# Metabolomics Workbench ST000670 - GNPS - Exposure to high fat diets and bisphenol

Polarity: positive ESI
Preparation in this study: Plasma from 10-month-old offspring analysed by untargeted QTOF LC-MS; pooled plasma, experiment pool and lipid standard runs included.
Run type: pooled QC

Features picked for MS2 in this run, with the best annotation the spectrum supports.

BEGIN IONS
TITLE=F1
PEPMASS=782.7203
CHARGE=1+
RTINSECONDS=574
88.1129 11 C5H14N+
183.1756 1
184.0732 30 C9H12O4+•
209.1897 1
211.2083 1
263.2355 2
465.3933 42
467.4065 58
491.4059 12
493.4231 47
496.9776 2
519.4382 59
521.4524 27
523.4744 2
547.4691 83
549.4850 3
551.5015 7 C35H67O4+
575.5015 30
579.5137 1
579.5410 3
603.5296 4
723.4877 3
729.6493 1
747.6456 4
750.6575 2
764.5693 3
764.6715 100
764.8465 1
782.7175 31 C48H96NO6+ precursor
END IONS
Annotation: Precursor ion composition C48H96NO6+; no structure assigned.

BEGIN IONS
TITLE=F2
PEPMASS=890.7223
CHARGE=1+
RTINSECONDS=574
279.2320 4
571.4664 8
575.5023 18 C37H67O4+
577.5179 65 C37H69O4+
589.4800 3
591.4970 98 C37H67O5+
593.4510 3
593.5105 17
595.4701 9 C39H63O4+
597.4863 7 C39H65O4+
599.5006 2
603.5317 18 C39H71O4+
617.5127 100 C39H69O5+
619.5287 3
814.6833 2
819.6442 63
855.7376 4
873.6801 2
873.7509 38
END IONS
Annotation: Tentative composition C57H96NO6+.

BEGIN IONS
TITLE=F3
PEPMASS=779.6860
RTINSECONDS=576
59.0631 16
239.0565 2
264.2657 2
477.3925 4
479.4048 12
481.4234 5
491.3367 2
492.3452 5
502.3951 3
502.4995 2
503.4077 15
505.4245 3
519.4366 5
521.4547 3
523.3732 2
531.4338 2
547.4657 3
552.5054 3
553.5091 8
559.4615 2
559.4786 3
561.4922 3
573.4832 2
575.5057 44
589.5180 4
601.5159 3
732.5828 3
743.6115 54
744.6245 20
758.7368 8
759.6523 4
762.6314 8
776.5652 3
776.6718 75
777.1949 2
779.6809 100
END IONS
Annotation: Unknown.

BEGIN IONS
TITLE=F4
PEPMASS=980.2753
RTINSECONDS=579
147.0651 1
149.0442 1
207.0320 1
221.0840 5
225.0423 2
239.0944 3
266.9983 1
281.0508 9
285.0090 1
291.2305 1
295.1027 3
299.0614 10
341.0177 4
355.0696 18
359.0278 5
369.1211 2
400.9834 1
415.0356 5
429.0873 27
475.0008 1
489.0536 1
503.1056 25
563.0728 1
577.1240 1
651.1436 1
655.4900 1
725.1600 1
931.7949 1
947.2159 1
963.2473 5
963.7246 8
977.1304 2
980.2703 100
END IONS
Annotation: Unassigned.

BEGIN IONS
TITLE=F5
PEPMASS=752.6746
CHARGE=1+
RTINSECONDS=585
88.1124 2
257.2145 1
279.2294 1
287.2745 1 C21H35+
297.2393 2
369.3494 14
439.3788 1
451.3745 2
453.3930 15 C28H53O4+
465.3913 4
467.4067 5
479.4097 18 C30H55O4+
481.4236 3 C30H57O4+
493.4237 8 C31H57O4+
495.4411 9 C31H59O4+
507.4407 6 C32H59O4+
509.4541 2 C32H61O4+
521.4513 2
523.4736 2 C33H63O4+
535.4697 5 C34H63O4+
537.4890 3 C34H65O4+
549.4869 2 C35H65O4+
551.5002 2
563.5040 7 C36H67O4+
565.5158 1
577.5146 7
591.5302 3
605.5421 1
647.5788 1
647.6247 1
665.5803 2
665.6328 1
682.6045 3
734.7359 1
735.6259 1
752.6755 100 C46H90NO6+ precursor
END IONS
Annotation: Composition C46H90NO6+; not identified further. Confidence 1.00.

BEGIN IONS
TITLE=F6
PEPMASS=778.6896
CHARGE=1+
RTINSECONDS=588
183.1746 1
211.2049 1
239.2367 1 C16H31O+
439.3764 2 C27H51O4+
467.4090 20 C29H55O4+
477.3912 1
479.4069 8
481.4237 15 C30H57O4+
491.3373 2
491.4071 3 C31H55O4+
493.4233 3 C31H57O4+
495.4396 19 C31H59O4+
505.4236 8 C32H57O4+
507.4394 4 C32H59O4+
509.4529 1
519.4390 7 C33H59O4+
521.4540 7 C33H61O4+
522.5249 2 C34H68NO2+
523.4703 18 C33H63O4+
533.4561 4 C34H61O4+
535.4713 2 C34H63O4+
540.5326 1
547.4693 1 C35H63O4+
549.4856 3 C35H65O4+
551.5030 5 C35H67O4+
561.4861 8 C36H65O4+
563.5024 2 C36H67O4+
575.5034 4 C37H67O4+
577.5166 7 C37H69O4+
589.5178 3 C38H69O4+
591.5344 1 C38H71O4+
603.5318 2 C39H71O4+
740.6725 2 C45H90NO6+ (loss of C3H2)
743.6197 6
761.6376 3
778.6896 100 C48H92NO6+ precursor
END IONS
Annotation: triacylglycerol; TG 45:2; C48H88O6; [M+NH4]+.

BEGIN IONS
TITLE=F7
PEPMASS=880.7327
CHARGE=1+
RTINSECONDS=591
149.1319 1
161.1317 1
237.2208 2
243.2123 2
261.2209 5 C18H29O+
263.2371 3
311.2567 3
317.2476 2
335.2583 1
337.2760 4 C21H37O3+
523.4481 2
545.4596 1
547.4703 4 C35H63O4+
559.4700 5 C36H63O4+
561.4850 4 C36H65O4+
569.4564 5 C37H61O4+
571.4711 90 C37H63O4+
573.4865 85 C37H65O4+
575.5034 3
583.4671 3
585.4846 3
587.5066 1
595.4723 11 C39H63O4+
597.4864 64 C39H65O4+
599.5009 27 C39H67O4+
601.5157 4
607.5267 2
621.4849 2
623.5006 2
651.5365 1
798.6668 2
833.6994 4 C55H93O5+ (loss of CH5NO)
851.7043 27 C54H93NO6+•
863.7061 5
868.7361 19
880.7351 100 C56H98NO6+ precursor
END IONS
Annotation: Composition C56H98NO6+; not identified further. Confidence 0.92.

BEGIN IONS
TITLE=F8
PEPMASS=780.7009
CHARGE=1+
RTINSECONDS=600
467.4082 1
479.4076 1 C30H55O4+
481.4233 20 C30H57O4+
493.4225 4
495.4389 8 C31H59O4+
507.4391 18 C32H59O4+
509.4550 7 C32H61O4+
521.4551 17 C33H61O4+
523.4698 2 C33H63O4+
535.4699 12 C34H63O4+
537.4853 3 C34H65O4+
549.4841 4
563.5008 17 C36H67O4+
577.5162 5 C37H69O4+
591.5306 3
763.6751 1
778.2110 1
780.7045 100 C48H94NO6+ precursor
END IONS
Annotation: Ion C48H94NO6+, likely [M+NH4]+ of C48H90O6; structure open. Confidence 1.00.

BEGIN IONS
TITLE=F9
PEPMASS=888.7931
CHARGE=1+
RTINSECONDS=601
88.1134 3
313.2719 2
575.5010 4 C37H67O4+
577.5171 100 C37H69O4+
589.4803 2
601.5179 1
615.4962 3
853.7244 1
859.7405 2
871.7348 16
END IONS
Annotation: Ion C56H106NO6+, likely [M+NH4]+ of C56H102O6; structure open. Confidence 0.91.

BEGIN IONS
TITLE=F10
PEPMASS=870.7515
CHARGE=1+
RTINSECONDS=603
121.1015 1
135.1169 2
149.1324 1
237.2209 2
239.2363 2
243.2101 3
245.2258 2
261.2212 12 C18H29O+
263.2367 8 C18H31O+
311.2574 3
313.2729 3
317.2470 4
319.2620 2
335.2565 2
337.2728 6 C21H37O3+
339.2882 2
523.4484 2
525.4667 2
547.4694 4 C35H63O4+
571.4683 37
573.4822 100
574.4877 1
574.6995 2
575.0480 4
575.4976 65
577.5139 3
597.4824 65
599.4973 71
601.5140 18
625.5146 4
755.6206 1
835.7130 17
849.6871 2
853.7197 83
867.9589 8
870.7452 69
END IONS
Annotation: The ion is best explained as C55H100NO6+.

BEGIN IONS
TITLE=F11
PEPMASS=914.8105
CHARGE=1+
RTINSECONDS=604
88.1136 6
339.2892 1
577.5178 1
601.5183 4 C39H69O4+
603.5344 100 C39H71O4+
605.5491 1
615.4969 4 C39H67O5+
863.6868 1
879.7413 1
880.7214 5
897.7525 16
END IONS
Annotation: Ion C58H108NO6+, likely [M+NH4]+ of C58H104O6; structure open. Confidence 0.99.

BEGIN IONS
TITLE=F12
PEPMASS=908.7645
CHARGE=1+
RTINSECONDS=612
264.2682 1
293.2261 1
311.2366 2 C22H31O+
313.2726 1
339.2896 1
561.4851 3 C36H65O4+
563.5020 26 C36H67O4+
575.4976 1
586.5878 1
587.5010 2 C38H67O4+
589.5184 2 C38H69O4+
609.4855 4 C40H65O4+
611.5018 1 C40H67O4+
613.5195 1
621.4882 1 C41H65O4+
623.5026 3 C41H67O4+
635.5020 2 C42H67O4+
637.5181 1
649.5172 4 C43H69O4+
826.6935 2 C52H92NO6+ (loss of C6H10)
890.8303 6
891.7418 4 C58H99O6+ (loss of NH3)
904.7317 10
904.8260 8
908.7678 100 C58H102NO6+ precursor
END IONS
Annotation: triacylglycerol; TG 55:7; C58H98O6; [M+NH4]+.
